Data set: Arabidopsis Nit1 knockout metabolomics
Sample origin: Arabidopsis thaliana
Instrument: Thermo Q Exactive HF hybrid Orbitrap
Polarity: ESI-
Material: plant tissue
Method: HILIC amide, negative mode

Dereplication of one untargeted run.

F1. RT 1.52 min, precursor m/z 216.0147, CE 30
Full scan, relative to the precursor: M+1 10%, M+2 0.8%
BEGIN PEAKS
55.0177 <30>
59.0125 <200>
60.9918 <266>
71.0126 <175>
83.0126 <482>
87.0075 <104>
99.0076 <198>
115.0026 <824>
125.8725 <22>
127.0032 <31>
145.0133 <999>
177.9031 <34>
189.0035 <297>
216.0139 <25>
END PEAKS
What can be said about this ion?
Likely formula C7H7NO7 ([M-H]-, ion C7H6NO7-). (p = 0.87).
Fragment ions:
59.0125 = C2H3O2-
60.9918 = CHO3-
71.0126 = C3H3O2-
83.0126 = C4H3O2-
87.0075 = C3H3O3-
99.0076 = C4H3O3-
115.0026 = C4H3O4-
145.0133 = C5H5O5-
189.0035 = C6H5O7-
216.0139 = C7H6NO7- precursor

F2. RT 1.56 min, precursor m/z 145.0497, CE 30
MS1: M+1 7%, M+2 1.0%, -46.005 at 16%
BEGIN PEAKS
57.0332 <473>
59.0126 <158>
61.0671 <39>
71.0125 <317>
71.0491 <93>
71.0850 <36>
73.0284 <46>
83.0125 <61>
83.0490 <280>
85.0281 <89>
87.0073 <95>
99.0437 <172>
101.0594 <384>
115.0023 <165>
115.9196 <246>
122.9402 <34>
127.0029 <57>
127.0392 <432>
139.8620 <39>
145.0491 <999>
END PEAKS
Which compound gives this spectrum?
Composition C6H9O4-; not identified further. (p = 0.99).
Fragment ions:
57.0332 = C3H5O-
59.0126 = C2H3O2-
71.0125 = C3H3O2-
71.0491 = C4H7O-
73.0284 = C3H5O2-
83.0125 = C4H3O2-
83.0490 = C5H7O-
85.0281 = C4H5O2-
87.0073 = C3H3O3-
99.0437 = C5H7O2-
101.0594 = C5H9O2-
115.0023 = C4H3O4-
127.0392 = C6H7O3-
145.0491 = C6H9O4- precursor

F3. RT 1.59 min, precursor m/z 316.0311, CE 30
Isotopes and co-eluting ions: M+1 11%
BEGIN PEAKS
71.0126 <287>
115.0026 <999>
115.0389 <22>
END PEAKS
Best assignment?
Formula only (level 4): C11H11NO10, [M-H]-.
Fragment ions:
71.0126 = C3H3O2-
115.0026 = C4H3O4-
